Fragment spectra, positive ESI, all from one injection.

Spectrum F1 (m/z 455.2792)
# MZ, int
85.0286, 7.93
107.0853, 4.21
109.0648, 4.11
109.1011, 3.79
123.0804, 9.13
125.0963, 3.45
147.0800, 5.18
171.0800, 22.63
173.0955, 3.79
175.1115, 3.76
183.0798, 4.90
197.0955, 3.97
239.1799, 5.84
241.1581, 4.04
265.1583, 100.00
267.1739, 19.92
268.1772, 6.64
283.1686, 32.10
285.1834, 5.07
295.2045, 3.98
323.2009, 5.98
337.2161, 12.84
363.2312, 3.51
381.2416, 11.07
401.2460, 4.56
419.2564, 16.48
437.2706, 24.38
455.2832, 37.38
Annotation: The ion is C28H39O5+. Class: Steroids and steroid derivatives. Eluted at 559 s.
Peak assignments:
  85.0286: C4H5O2+
  107.0853: C8H11+
  109.0648: C7H9O+
  123.0804: C8H11O+
  147.0800: C10H11O+
  171.0800: C12H11O+
  183.0798: C13H11O+
  239.1799: C18H23+
  241.1581: C17H21O+
  265.1583: C19H21O+
  267.1739: C19H23O+
  283.1686: C19H23O2+
  323.2009: C22H27O2+
  337.2161: C23H29O2+
  381.2416: C25H33O3+ loss of C3H6O2
  455.2832: precursor

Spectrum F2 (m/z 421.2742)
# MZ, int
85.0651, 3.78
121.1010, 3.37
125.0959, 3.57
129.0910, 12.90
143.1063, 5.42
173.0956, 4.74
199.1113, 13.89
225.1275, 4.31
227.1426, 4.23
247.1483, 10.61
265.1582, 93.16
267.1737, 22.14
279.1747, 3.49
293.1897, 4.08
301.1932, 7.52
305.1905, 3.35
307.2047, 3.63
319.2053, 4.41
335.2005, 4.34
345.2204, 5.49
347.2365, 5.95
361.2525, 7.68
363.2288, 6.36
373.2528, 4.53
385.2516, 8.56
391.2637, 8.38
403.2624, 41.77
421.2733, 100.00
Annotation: The ion is C28H37O3+. Eluted at 566 s.
Peak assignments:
  85.0651: C5H9O+
  129.0910: C7H13O2+
  143.1063: C8H15O2+
  173.0956: C12H13O+
  199.1113: C14H15O+
  225.1275: C16H17O+
  227.1426: C16H19O+
  247.1483: C19H19+
  265.1582: C19H21O+
  267.1737: C19H23O+
  293.1897: C21H25O+
  319.2053: C23H27O+
  335.2005: C23H27O2+ loss of C5H10O
  345.2204: C25H29O+ loss of C3H8O2
  347.2365: C25H31O+ loss of C3H6O2
  361.2525: C26H33O+ loss of C2H4O2
  373.2528: C27H33O+ loss of CH4O2
  385.2516: C28H33O+ loss of 2 H2O
  391.2637: C27H35O2+ loss of CH2O
  403.2624: C28H35O2+ loss of H2O
  421.2733: precursor

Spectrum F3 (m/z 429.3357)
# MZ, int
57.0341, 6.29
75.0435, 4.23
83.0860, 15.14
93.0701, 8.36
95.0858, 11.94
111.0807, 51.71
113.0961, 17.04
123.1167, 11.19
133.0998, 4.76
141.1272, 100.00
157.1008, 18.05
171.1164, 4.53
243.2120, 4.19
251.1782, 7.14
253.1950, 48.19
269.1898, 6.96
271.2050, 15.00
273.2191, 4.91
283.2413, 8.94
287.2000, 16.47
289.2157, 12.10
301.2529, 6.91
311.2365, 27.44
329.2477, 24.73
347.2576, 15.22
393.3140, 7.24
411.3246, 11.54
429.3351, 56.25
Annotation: The ion is C28H45O3+. Class: Steroids and steroid derivatives. Eluted at 603 s.
Peak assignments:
  57.0341: C3H5O+
  75.0435: C3H7O2+
  83.0860: C6H11+
  93.0701: C7H9+
  95.0858: C7H11+
  111.0807: C7H11O+
  113.0961: C7H13O+
  123.1167: C9H15+
  141.1272: C9H17O+
  157.1008: C12H13+
  171.1164: C13H15+
  253.1950: C19H25+
  269.1898: C19H25O+
  271.2050: C19H27O+
  283.2413: C21H31+
  287.2000: C19H27O2+
  289.2157: C19H29O2+
  301.2529: C21H33O+
  311.2365: C22H31O+
  329.2477: C22H33O2+
  347.2576: C22H35O3+ loss of C6H10
  393.3140: C28H41O+ loss of 2 H2O
  411.3246: C28H43O2+ loss of H2O
  429.3351: precursor

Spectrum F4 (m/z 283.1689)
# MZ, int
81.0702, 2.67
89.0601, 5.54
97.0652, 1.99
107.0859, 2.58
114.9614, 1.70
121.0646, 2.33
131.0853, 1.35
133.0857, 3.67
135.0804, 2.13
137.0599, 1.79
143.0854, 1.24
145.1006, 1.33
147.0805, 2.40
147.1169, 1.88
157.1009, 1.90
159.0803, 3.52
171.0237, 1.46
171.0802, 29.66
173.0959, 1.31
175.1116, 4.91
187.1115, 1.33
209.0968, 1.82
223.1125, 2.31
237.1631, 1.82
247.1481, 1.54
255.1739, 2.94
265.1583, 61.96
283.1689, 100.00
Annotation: The ion is C19H23O2+. Eluted at 598 s.
Peak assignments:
  81.0702: C6H9+
  107.0859: C8H11+
  159.0803: C11H11O+
  171.0802: C12H11O+
  175.1116: C12H15O+
  255.1739: C18H23O+ loss of CO
  265.1583: C19H21O+ loss of H2O
  283.1689: precursor

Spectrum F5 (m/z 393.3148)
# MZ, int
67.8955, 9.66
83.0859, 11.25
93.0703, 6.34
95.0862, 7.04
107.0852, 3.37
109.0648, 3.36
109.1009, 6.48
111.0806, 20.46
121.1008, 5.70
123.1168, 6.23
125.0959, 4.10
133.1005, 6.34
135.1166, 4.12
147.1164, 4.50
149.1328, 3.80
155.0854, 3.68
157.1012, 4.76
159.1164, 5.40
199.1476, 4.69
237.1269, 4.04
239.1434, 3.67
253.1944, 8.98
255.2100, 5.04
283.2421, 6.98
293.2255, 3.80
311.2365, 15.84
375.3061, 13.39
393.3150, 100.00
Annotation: The ion is C28H41O+. Eluted at 605 s.
Peak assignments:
  83.0859: C6H11+
  93.0703: C7H9+
  95.0862: C7H11+
  107.0852: C8H11+
  109.0648: C7H9O+
  109.1009: C8H13+
  111.0806: C7H11O+
  123.1168: C9H15+
  125.0959: C8H13O+
  133.1005: C10H13+
  135.1166: C10H15+
  147.1164: C11H15+
  149.1328: C11H17+
  155.0854: C12H11+
  157.1012: C12H13+
  159.1164: C12H15+
  199.1476: C15H19+
  237.1269: C17H17O+
  239.1434: C17H19O+
  253.1944: C19H25+
  255.2100: C19H27+
  283.2421: C21H31+
  293.2255: C22H29+
  311.2365: C22H31O+ loss of C6H10
  393.3150: precursor

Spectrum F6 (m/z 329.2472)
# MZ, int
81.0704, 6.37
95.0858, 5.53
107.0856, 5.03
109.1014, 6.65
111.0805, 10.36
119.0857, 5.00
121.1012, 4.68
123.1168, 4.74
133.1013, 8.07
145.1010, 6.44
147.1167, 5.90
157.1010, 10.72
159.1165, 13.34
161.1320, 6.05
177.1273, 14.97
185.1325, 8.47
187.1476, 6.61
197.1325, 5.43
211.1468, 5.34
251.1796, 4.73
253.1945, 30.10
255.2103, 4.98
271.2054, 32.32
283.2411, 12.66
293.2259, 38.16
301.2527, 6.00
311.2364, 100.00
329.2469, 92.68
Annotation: The ion is C22H33O2+. Co-elutes with F3, which gives this ion as a fragment: possibly formed in the source. Eluted at 602 s.
Peak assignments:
  81.0704: C6H9+
  95.0858: C7H11+
  107.0856: C8H11+
  109.1014: C8H13+
  111.0805: C7H11O+
  119.0857: C9H11+
  123.1168: C9H15+
  133.1013: C10H13+
  145.1010: C11H13+
  147.1167: C11H15+
  157.1010: C12H13+
  159.1165: C12H15+
  161.1320: C12H17+
  177.1273: C12H17O+
  185.1325: C14H17+
  187.1476: C14H19+
  197.1325: C15H17+
  251.1796: C19H23+ loss of C3H10O2
  253.1945: C19H25+ loss of C3H8O2
  255.2103: C19H27+ loss of C3H6O2
  271.2054: C19H27O+ loss of C3H6O
  283.2411: C21H31+ loss of CH2O2
  293.2259: C22H29+ loss of 2 H2O
  301.2527: C21H33O+ loss of CO
  311.2364: C22H31O+ loss of H2O
  329.2469: precursor

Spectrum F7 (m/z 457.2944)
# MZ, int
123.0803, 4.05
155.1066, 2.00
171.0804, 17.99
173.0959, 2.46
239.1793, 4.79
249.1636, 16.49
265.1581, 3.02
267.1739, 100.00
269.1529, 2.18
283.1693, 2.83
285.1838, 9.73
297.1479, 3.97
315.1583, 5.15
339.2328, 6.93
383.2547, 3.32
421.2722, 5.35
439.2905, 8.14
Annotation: C28H41O5+; most likely C28H40O5 as [M+H]+. No structure assigned. Class: Steroids and steroid derivatives. Eluted at 570 s.
Peak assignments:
  123.0803: C8H11O+
  171.0804: C12H11O+
  239.1793: C18H23+
  249.1636: C19H21+
  267.1739: C19H23O+
  315.1583: C19H23O4+
  339.2328: C23H31O2+

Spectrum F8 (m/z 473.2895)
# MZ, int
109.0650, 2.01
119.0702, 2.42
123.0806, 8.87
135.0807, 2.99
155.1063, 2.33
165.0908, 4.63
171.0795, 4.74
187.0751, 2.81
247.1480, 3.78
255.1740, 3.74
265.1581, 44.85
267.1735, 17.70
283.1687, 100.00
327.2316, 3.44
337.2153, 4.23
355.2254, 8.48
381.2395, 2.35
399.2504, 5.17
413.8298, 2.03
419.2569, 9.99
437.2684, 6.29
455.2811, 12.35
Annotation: The ion is C28H41O6+. Class: Steroids and steroid derivatives. Eluted at 572 s.
Peak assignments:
  123.0806: C8H11O+
  165.0908: C10H13O2+
  171.0795: C12H11O+
  265.1581: C19H21O+
  267.1735: C19H23O+
  283.1687: C19H23O2+
  337.2153: C23H29O2+
  419.2569: C28H35O3+ loss of 3 H2O
  437.2684: C28H37O4+ loss of 2 H2O

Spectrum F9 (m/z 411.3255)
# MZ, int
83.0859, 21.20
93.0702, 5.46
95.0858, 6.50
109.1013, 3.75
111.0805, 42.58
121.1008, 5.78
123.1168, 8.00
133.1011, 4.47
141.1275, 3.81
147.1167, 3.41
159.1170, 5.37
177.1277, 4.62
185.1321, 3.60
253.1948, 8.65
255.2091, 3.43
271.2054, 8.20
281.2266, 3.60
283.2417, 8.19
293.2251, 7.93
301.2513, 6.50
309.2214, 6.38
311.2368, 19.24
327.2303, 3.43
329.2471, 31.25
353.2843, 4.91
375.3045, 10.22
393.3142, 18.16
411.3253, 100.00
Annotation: The ion is C28H43O2+. Eluted at 602 s.
Peak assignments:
  83.0859: C6H11+
  93.0702: C7H9+
  95.0858: C7H11+
  109.1013: C8H13+
  111.0805: C7H11O+
  123.1168: C9H15+
  133.1011: C10H13+
  141.1275: C9H17O+
  147.1167: C11H15+
  159.1170: C12H15+
  177.1277: C12H17O+
  185.1321: C14H17+
  253.1948: C19H25+
  271.2054: C19H27O+
  281.2266: C21H29+
  283.2417: C21H31+
  309.2214: C22H29O+
  311.2368: C22H31O+
  329.2471: C22H33O2+ loss of C6H10
  353.2843: C25H37O+ loss of C3H6O
  375.3045: C28H39+ loss of 2 H2O
  393.3142: C28H41O+ loss of H2O
  411.3253: precursor

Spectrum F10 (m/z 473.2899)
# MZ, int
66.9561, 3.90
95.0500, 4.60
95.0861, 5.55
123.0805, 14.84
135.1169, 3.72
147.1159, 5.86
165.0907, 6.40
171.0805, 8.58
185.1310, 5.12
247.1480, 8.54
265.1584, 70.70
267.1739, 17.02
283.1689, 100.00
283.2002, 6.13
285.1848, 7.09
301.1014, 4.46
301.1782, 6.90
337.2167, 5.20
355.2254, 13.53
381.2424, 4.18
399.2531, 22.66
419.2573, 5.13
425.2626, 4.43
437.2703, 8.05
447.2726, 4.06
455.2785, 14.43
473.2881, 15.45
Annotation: The ion is C28H41O6+. Class: Steroids and steroid derivatives. Eluted at 585 s.
Peak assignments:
  95.0500: C6H7O+
  95.0861: C7H11+
  123.0805: C8H11O+
  147.1159: C11H15+
  165.0907: C10H13O2+
  171.0805: C12H11O+
  247.1480: C19H19+
  265.1584: C19H21O+
  267.1739: C19H23O+
  283.1689: C19H23O2+
  285.1848: C19H25O2+
  337.2167: C23H29O2+
  381.2424: C25H33O3+ loss of C3H8O3
  399.2531: C25H35O4+ loss of C3H6O2
  419.2573: C28H35O3+ loss of 3 H2O
  447.2726: C26H39O6+ loss of C2H2
  455.2785: C28H39O5+ loss of H2O
  473.2881: precursor

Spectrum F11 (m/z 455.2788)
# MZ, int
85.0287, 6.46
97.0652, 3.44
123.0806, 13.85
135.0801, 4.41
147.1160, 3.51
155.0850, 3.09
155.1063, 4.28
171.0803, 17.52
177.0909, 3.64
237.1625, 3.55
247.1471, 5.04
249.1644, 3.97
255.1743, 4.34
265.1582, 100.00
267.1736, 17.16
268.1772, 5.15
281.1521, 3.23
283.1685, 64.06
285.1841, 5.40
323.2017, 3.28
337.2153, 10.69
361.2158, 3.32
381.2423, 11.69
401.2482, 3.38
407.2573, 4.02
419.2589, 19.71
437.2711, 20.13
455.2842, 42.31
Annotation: The ion is C28H39O5+. Class: Steroids and steroid derivatives. Eluted at 570 s.
Peak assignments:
  85.0287: C4H5O2+
  123.0806: C8H11O+
  135.0801: C9H11O+
  155.1063: C9H15O2+
  171.0803: C12H11O+
  247.1471: C19H19+
  255.1743: C18H23O+
  265.1582: C19H21O+
  267.1736: C19H23O+
  283.1685: C19H23O2+
  285.1841: C19H25O2+
  337.2153: C23H29O2+
  381.2423: C25H33O3+ loss of C3H6O2
  407.2573: C27H35O3+ loss of CH4O2
  419.2589: C28H35O3+ loss of 2 H2O
  455.2842: precursor

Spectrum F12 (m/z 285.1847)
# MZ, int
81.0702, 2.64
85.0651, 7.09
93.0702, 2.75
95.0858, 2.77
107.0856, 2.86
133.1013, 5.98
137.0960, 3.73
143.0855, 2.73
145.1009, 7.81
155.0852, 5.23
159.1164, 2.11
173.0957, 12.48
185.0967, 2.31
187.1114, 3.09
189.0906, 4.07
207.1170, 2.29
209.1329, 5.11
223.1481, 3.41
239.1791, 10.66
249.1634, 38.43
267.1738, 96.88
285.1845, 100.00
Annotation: The ion is C19H25O2+. Eluted at 569 s.
Peak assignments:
  85.0651: C5H9O+
  133.1013: C10H13+
  145.1009: C11H13+
  155.0852: C12H11+
  173.0957: C12H13O+
  189.0906: C12H13O2+ loss of C7H12
  209.1329: C16H17+ loss of C3H8O2
  239.1791: C18H23+ loss of CH2O2
  249.1634: C19H21+ loss of 2 H2O
  267.1738: C19H23O+ loss of H2O
  285.1845: precursor

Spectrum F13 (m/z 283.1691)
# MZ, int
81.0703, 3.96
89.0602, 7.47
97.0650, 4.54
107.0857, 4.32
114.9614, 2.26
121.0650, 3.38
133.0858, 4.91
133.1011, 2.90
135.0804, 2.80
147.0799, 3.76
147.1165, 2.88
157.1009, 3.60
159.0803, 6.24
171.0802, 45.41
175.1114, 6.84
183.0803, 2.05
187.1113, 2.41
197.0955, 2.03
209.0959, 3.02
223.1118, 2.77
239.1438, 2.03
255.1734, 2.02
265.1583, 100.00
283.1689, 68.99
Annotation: The ion is C19H23O2+. Eluted at 576 s.
Peak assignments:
  97.0650: C6H9O+
  107.0857: C8H11+
  159.0803: C11H11O+
  171.0802: C12H11O+
  175.1114: C12H15O+
  265.1583: C19H21O+ loss of H2O
  283.1689: precursor

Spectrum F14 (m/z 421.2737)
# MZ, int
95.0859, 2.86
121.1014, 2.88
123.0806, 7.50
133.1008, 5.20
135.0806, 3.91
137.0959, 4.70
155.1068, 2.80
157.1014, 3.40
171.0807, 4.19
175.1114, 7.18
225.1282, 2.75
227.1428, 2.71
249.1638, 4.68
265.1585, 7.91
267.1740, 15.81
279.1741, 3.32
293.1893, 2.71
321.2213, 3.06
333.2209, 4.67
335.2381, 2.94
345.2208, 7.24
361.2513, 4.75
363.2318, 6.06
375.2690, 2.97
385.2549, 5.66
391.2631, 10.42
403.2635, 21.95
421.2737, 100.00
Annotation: The ion is C28H37O3+. Class: Steroids and steroid derivatives. Eluted at 591 s.
Peak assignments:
  95.0859: C7H11+
  123.0806: C8H11O+
  133.1008: C10H13+
  135.0806: C9H11O+
  137.0959: C9H13O+
  155.1068: C9H15O2+
  157.1014: C12H13+
  171.0807: C12H11O+
  175.1114: C12H15O+
  225.1282: C16H17O+
  227.1428: C16H19O+
  249.1638: C19H21+
  265.1585: C19H21O+
  267.1740: C19H23O+
  279.1741: C20H23O+
  293.1893: C21H25O+
  321.2213: C23H29O+
  333.2209: C24H29O+ loss of C4H8O2
  345.2208: C25H29O+ loss of C3H8O2
  363.2318: C25H31O2+ loss of C3H6O
  375.2690: C27H35O+ loss of CH2O2
  391.2631: C27H35O2+ loss of CH2O
  403.2635: C28H35O2+ loss of H2O
  421.2737: precursor

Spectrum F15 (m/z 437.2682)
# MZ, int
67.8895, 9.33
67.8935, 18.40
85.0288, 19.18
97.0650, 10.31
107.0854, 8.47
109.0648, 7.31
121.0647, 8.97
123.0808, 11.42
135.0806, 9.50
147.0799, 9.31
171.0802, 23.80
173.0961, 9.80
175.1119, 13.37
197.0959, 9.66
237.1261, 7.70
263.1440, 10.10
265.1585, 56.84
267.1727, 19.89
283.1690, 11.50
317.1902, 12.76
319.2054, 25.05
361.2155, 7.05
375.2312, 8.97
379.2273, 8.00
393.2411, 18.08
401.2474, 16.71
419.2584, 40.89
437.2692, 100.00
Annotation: The ion is C28H37O4+. Eluted at 605 s.
Peak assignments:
  85.0288: C4H5O2+
  97.0650: C6H9O+
  107.0854: C8H11+
  109.0648: C7H9O+
  121.0647: C8H9O+
  123.0808: C8H11O+
  135.0806: C9H11O+
  147.0799: C10H11O+
  171.0802: C12H11O+
  173.0961: C12H13O+
  175.1119: C12H15O+
  197.0959: C14H13O+
  263.1440: C19H19O+
  265.1585: C19H21O+
  283.1690: C19H23O2+
  317.1902: C23H25O+
  319.2054: C23H27O+
  361.2155: C25H29O2+ loss of C3H8O2
  375.2312: C26H31O2+ loss of C2H6O2
  379.2273: C25H31O3+ loss of C3H6O
  401.2474: C28H33O2+ loss of 2 H2O
  419.2584: C28H35O3+ loss of H2O
  437.2692: precursor

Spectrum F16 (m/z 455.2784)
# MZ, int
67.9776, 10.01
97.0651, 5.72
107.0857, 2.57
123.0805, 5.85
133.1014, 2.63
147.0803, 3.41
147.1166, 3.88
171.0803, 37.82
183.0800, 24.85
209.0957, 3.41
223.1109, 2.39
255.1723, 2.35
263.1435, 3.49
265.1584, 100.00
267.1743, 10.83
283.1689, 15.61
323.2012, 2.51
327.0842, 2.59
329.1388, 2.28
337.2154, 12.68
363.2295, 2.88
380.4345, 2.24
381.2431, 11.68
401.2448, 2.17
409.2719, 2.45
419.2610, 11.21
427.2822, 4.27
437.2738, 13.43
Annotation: The ion is C28H39O5+. Class: Steroids and steroid derivatives. Eluted at 581 s.
Peak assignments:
  97.0651: C6H9O+
  123.0805: C8H11O+
  171.0803: C12H11O+
  183.0800: C13H11O+
  265.1584: C19H21O+
  267.1743: C19H23O+
  283.1689: C19H23O2+
  337.2154: C23H29O2+
  381.2431: C25H33O3+ loss of C3H6O2

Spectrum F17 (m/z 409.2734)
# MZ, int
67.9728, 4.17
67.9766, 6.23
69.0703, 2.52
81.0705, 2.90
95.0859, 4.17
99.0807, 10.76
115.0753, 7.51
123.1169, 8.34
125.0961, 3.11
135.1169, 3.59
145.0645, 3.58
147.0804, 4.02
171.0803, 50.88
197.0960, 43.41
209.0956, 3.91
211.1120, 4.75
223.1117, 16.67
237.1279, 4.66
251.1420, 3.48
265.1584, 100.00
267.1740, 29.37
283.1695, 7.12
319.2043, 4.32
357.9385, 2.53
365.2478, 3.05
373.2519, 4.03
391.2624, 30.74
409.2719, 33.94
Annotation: The ion is C27H37O3+. Class: Steroids and steroid derivatives. Eluted at 603 s.
Peak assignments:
  95.0859: C7H11+
  99.0807: C6H11O+
  115.0753: C6H11O2+
  123.1169: C9H15+
  147.0804: C10H11O+
  171.0803: C12H11O+
  197.0960: C14H13O+
  211.1120: C15H15O+
  223.1117: C16H15O+
  237.1279: C17H17O+
  265.1584: C19H21O+
  267.1740: C19H23O+
  283.1695: C19H23O2+
  373.2519: C27H33O+ loss of 2 H2O
  391.2624: C27H35O2+ loss of H2O
  409.2719: precursor

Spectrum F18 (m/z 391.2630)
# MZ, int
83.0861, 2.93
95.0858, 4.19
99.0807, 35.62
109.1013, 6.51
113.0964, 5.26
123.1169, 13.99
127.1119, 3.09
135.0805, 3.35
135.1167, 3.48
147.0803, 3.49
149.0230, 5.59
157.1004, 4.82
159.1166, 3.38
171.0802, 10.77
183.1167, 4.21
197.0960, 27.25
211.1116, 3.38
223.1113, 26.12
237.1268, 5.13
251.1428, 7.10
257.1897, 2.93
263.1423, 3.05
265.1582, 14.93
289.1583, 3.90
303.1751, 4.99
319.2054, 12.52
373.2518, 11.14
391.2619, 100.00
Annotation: Tentative composition C27H35O2+. Eluted at 607 s.
Peak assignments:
  83.0861: C6H11+
  95.0858: C7H11+
  99.0807: C6H11O+
  109.1013: C8H13+
  113.0964: C7H13O+
  123.1169: C9H15+
  127.1119: C8H15O+
  135.0805: C9H11O+
  135.1167: C10H15+
  147.0803: C10H11O+
  157.1004: C12H13+
  159.1166: C12H15+
  171.0802: C12H11O+
  183.1167: C14H15+
  197.0960: C14H13O+
  211.1116: C15H15O+
  223.1113: C16H15O+
  237.1268: C17H17O+
  251.1428: C18H19O+
  257.1897: C18H25O+
  263.1423: C19H19O+
  265.1582: C19H21O+
  289.1583: C21H21O+
  303.1751: C22H23O+ loss of C5H12O
  319.2054: C23H27O+ loss of C4H8O
  373.2518: C27H33O+ loss of H2O
  391.2619: precursor

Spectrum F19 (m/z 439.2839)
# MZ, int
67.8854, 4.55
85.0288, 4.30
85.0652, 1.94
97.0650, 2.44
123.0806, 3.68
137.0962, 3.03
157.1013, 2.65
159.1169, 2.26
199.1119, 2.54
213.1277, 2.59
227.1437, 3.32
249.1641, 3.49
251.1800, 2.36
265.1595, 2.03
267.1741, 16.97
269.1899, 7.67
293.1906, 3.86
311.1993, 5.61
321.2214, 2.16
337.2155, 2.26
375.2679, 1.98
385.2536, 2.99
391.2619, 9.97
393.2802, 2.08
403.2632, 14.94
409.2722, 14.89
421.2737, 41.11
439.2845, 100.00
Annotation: The ion is C28H39O4+. Eluted at 590 s.
Peak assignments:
  85.0288: C4H5O2+
  85.0652: C5H9O+
  97.0650: C6H9O+
  123.0806: C8H11O+
  137.0962: C9H13O+
  157.1013: C12H13+
  159.1169: C12H15+
  199.1119: C14H15O+
  213.1277: C15H17O+
  227.1437: C16H19O+
  249.1641: C19H21+
  251.1800: C19H23+
  265.1595: C19H21O+
  267.1741: C19H23O+
  269.1899: C19H25O+
  293.1906: C21H25O+
  321.2214: C23H29O+
  337.2155: C23H29O2+
  375.2679: C27H35O+ loss of CH2O2 + H2O
  385.2536: C28H33O+ loss of 3 H2O
  391.2619: C27H35O2+ loss of CH4O2
  403.2632: C28H35O2+ loss of 2 H2O
  421.2737: C28H37O3+ loss of H2O
  439.2845: precursor

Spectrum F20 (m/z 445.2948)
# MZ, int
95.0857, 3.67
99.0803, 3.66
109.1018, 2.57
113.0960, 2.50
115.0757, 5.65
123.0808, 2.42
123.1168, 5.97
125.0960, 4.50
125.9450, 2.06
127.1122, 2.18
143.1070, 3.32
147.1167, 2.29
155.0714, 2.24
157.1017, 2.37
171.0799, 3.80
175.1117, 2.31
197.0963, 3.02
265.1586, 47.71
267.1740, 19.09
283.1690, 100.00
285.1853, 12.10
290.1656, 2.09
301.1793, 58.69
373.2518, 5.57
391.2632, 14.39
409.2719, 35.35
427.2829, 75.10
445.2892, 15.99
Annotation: The ion is C27H41O5+. Eluted at 579 s.
Peak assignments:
  115.0757: C6H11O2+
  123.1168: C9H15+
  125.0960: C8H13O+
  267.1740: C19H23O+
  283.1690: C19H23O2+
  285.1853: C19H25O2+
  301.1793: C19H25O3+
  373.2518: C27H33O+ loss of H8O4
  391.2632: C27H35O2+ loss of 3 H2O
  427.2829: C27H39O4+ loss of H2O

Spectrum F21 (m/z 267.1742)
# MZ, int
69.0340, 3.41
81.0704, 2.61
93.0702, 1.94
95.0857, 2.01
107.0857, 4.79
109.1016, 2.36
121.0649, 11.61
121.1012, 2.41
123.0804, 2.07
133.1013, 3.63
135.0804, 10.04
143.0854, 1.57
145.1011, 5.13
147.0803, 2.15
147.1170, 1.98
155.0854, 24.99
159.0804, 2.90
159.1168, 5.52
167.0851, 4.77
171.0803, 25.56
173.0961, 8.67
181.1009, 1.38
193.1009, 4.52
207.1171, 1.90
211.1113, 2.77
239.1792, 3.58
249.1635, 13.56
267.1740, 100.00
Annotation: The ion is C19H23O+. Class: Steroids and steroid derivatives. Possibly an in-source product of F19. Eluted at 593 s.
Peak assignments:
  69.0340: C4H5O+
  81.0704: C6H9+
  93.0702: C7H9+
  95.0857: C7H11+
  107.0857: C8H11+
  109.1016: C8H13+
  121.0649: C8H9O+
  123.0804: C8H11O+
  133.1013: C10H13+
  135.0804: C9H11O+
  143.0854: C11H11+
  145.1011: C11H13+
  147.0803: C10H11O+
  147.1170: C11H15+
  155.0854: C12H11+
  159.0804: C11H11O+
  159.1168: C12H15+
  167.0851: C13H11+
  171.0803: C12H11O+ loss of C7H12
  173.0961: C12H13O+ loss of C7H10
  181.1009: C14H13+ loss of C5H10O
  193.1009: C15H13+ loss of C4H10O
  207.1171: C16H15+ loss of C3H8O
  211.1113: C15H15O+ loss of C4H8
  239.1792: C18H23+ loss of CO
  249.1635: C19H21+ loss of H2O
  267.1740: precursor

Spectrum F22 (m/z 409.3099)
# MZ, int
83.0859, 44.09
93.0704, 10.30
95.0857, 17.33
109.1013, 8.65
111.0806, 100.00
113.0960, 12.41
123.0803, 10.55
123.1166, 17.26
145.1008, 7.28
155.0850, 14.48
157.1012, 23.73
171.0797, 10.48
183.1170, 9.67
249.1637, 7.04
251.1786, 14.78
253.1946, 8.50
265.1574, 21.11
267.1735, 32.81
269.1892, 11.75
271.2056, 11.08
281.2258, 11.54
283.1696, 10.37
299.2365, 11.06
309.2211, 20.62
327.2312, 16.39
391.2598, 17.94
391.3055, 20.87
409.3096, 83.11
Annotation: The ion is C28H41O2+. Class: Steroids and steroid derivatives. Eluted at 598 s.
Peak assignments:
  83.0859: C6H11+
  93.0704: C7H9+
  95.0857: C7H11+
  109.1013: C8H13+
  111.0806: C7H11O+
  113.0960: C7H13O+
  123.0803: C8H11O+
  123.1166: C9H15+
  145.1008: C11H13+
  155.0850: C12H11+
  157.1012: C12H13+
  171.0797: C12H11O+
  183.1170: C14H15+
  249.1637: C19H21+
  251.1786: C19H23+
  253.1946: C19H25+
  267.1735: C19H23O+
  269.1892: C19H25O+
  271.2056: C19H27O+
  281.2258: C21H29+
  283.1696: C19H23O2+
  299.2365: C21H31O+
  309.2211: C22H29O+
  327.2312: C22H31O2+ loss of C6H10
  409.3096: precursor

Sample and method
Sample origin: Solanum capsicoides
Instrument: Q Exactive Plus
Preparation in this study: Herbarium plant material extracted; LC-MS/MS on Q Exactive Plus in positive mode.
Method: positive mode, Q Exactive Plus
Material: herbarium plant specimen
Study: RFA Herbarium Solanum samples 2018
